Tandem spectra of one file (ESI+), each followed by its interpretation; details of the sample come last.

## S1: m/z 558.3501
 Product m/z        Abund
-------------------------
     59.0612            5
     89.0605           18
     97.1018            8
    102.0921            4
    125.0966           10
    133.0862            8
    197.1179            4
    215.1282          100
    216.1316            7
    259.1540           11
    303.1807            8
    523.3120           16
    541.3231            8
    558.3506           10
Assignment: C25H52NO12+; most likely C25H48O12 as [M+NH4]+. No structure assigned. (p = 0.98). Retention time: 1.7 min.
Structure candidates for C25H48O12 [M+NH4]+, most likely first: O=C(O)CCCCCCCC(=O)OCCOCCOCCOCCOCCOCCOCCOCCO (in silico), p=13%; O=C(CCCCCCCC(=O)OCCOCCOCCOCCO)OCCOCCOCCOCCO (in silico), p=9%; other, p=78%
Assigned peaks: m/z 89.0605 C4H9O2+; m/z 97.1018 C7H13+; m/z 125.0966 C8H13O+; m/z 133.0862 C6H13O3+; m/z 197.1179 C11H17O3+; m/z 215.1282 C11H19O4+; m/z 259.1540 C13H23O5+; m/z 303.1807 C15H27O6+; m/z 523.3120 C25H47O11+; m/z 541.3231 C25H49O12+; m/z 558.3506 precursor

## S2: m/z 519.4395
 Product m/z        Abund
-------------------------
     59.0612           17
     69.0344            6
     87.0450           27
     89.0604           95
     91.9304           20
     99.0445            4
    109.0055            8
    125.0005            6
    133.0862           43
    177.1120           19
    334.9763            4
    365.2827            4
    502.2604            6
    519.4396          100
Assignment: C31H60NaO4+; most likely C31H60O4 as [M+Na]+. No structure assigned. Another ion of the same compound would help confirm this. (p = 0.91). Retention time: 1.5 min.
Assigned peaks: m/z 69.0344 C4H5O+; m/z 87.0450 C4H7O2+; m/z 99.0445 C5H7O2+; m/z 519.4396 precursor

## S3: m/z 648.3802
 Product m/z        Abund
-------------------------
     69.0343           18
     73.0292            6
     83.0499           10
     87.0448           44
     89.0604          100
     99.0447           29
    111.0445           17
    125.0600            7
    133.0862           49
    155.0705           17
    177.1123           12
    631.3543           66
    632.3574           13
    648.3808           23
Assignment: C28H58NO15+; most likely C28H54O15 as [M+NH4]+. No structure assigned. (p = 0.92). Retention time: 1.6 min.
Structure candidates for C28H54O15 [M+NH4]+, most likely first: OCCOCCOCCOCCOCCOCCOC1COC2C(OCCOCCOCCOCCOCCO)COC12 (in silico), p=8%; O=C(O)CCCCC(=O)OCCOCCOCCOCCOCCOCCOCCOCCOCCOCCOCCO, p=5%; other, p=87%
Assigned peaks: m/z 69.0343 C4H5O+; m/z 73.0292 C3H5O2+; m/z 83.0499 C5H7O+; m/z 87.0448 C4H7O2+; m/z 89.0604 C4H9O2+; m/z 99.0447 C5H7O2+; m/z 111.0445 C6H7O2+; m/z 125.0600 C7H9O2+; m/z 133.0862 C6H13O3+; m/z 155.0705 C8H11O3+; m/z 177.1123 C8H17O4+; m/z 631.3543 C28H55O15+; m/z 648.3808 precursor

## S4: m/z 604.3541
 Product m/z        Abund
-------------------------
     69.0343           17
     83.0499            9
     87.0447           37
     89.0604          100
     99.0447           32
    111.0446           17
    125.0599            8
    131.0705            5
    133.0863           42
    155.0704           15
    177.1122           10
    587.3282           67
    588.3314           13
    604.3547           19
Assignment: C26H54NO14+; most likely C26H50O14 as [M+NH4]+. No structure assigned. (p = 0.96). Retention time: 1.6 min.
Assigned peaks: m/z 69.0343 C4H5O+; m/z 83.0499 C5H7O+; m/z 87.0447 C4H7O2+; m/z 89.0604 C4H9O2+; m/z 99.0447 C5H7O2+; m/z 111.0446 C6H7O2+; m/z 125.0599 C7H9O2+; m/z 131.0705 C6H11O3+; m/z 133.0863 C6H13O3+; m/z 155.0704 C8H11O3+; m/z 177.1122 C8H17O4+; m/z 587.3282 C26H51O14+; m/z 604.3547 precursor

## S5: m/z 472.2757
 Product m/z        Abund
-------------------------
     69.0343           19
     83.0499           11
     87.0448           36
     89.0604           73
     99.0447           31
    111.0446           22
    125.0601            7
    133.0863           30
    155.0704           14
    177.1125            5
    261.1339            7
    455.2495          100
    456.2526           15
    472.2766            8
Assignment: C20H42NO11+; most likely C20H38O11 as [M+NH4]+. No structure assigned. (p = 0.90). Retention time: 1.6 min.
Structure candidates for C20H38O11 [M+NH4]+, most likely first: OCCOCCOCCOCCOC=COC=COCCOCCOCCOCCO (in silico), p=6%; OCCOCCOCCOCCOC1COC2C(OCCOCCOCCO)COC12 (in silico), p=4%; other, p=90%
Assigned peaks: m/z 69.0343 C4H5O+; m/z 83.0499 C5H7O+; m/z 87.0448 C4H7O2+; m/z 89.0604 C4H9O2+; m/z 99.0447 C5H7O2+; m/z 111.0446 C6H7O2+; m/z 125.0601 C7H9O2+; m/z 133.0863 C6H13O3+; m/z 155.0704 C8H11O3+; m/z 177.1125 C8H17O4+; m/z 455.2495 C20H39O11+; m/z 472.2766 precursor

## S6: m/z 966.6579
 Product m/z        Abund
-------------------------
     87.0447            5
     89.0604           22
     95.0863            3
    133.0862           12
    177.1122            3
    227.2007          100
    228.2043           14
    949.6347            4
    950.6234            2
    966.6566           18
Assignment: C46H96NO19+; most likely C46H92O19 as [M+NH4]+. No structure assigned. (p = 0.94). Retention time: 2.7 min.
Structure candidates for C46H92O19 [M+NH4]+, most likely first: CCCCCCCCCCCC(=O)OCCOCCOCCOCCOCCOCCOCCOCCOCCOCCOCCOCCOCCOCCOCCOCCOCCO (in silico), p=19%; other, p=81%
Assigned peaks: m/z 87.0447 C4H7O2+; m/z 89.0604 C4H9O2+; m/z 133.0862 C6H13O3+; m/z 227.2007 C14H27O2+; m/z 966.6566 precursor

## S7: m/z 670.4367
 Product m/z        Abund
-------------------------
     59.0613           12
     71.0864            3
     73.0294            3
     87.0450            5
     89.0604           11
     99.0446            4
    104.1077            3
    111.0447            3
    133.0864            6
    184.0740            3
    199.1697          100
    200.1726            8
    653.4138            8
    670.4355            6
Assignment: C32H64NO13+; most likely C32H60O13 as [M+NH4]+. No structure assigned. (p = 0.97). Retention time: 2.4 min.
Structure candidates for C32H60O13 [M+NH4]+, most likely first: CCCCCCCCCC(=O)OCCOCCOCCOCCOCCOCCOCCOCCOC(=O)CCCCC(=O)O, p=8%; CCCCCCCCCC(=O)OCCOCCOCCOCCOCCOCCOCCOCCOC1COC2C(O)COC12 (in silico), p=5%; other, p=87%
Assigned peaks: m/z 87.0450 C4H7O2+; m/z 89.0604 C4H9O2+; m/z 99.0446 C5H7O2+; m/z 133.0864 C6H13O3+; m/z 199.1697 C12H23O2+; m/z 653.4138 C32H61O13+; m/z 670.4355 precursor

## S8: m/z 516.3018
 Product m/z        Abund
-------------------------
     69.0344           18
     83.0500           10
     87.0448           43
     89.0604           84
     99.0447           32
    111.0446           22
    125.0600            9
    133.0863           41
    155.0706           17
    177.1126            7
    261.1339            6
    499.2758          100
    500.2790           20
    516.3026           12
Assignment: C22H46NO12+; most likely C22H42O12 as [M+NH4]+. No structure assigned. (p = 0.91). Retention time: 1.6 min.
Structure candidates for C22H42O12 [M+NH4]+, most likely first: OCCOCCOCCOCCOC1COC2C(OCCOCCOCCOCCO)COC12, p=35%; O=C(CCCCC(=O)OCCOCCOCCOCCO)OCCOCCOCCOCCO, p=16%; other, p=49%
Assigned peaks: m/z 69.0344 C4H5O+; m/z 83.0500 C5H7O+; m/z 87.0448 C4H7O2+; m/z 89.0604 C4H9O2+; m/z 99.0447 C5H7O2+; m/z 111.0446 C6H7O2+; m/z 125.0600 C7H9O2+; m/z 133.0863 C6H13O3+; m/z 155.0706 C8H11O3+; m/z 177.1126 C8H17O4+; m/z 261.1339 C12H21O6+; m/z 499.2758 C22H43O12+; m/z 516.3026 precursor

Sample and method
Species: Homo sapiens
Mass spectrometer: Q-Exactive
Preparation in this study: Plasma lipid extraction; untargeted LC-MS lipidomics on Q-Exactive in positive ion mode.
Clinical group: normal control
Method: positive mode LC-MS, Q-Exactive
Material: plasma
Study: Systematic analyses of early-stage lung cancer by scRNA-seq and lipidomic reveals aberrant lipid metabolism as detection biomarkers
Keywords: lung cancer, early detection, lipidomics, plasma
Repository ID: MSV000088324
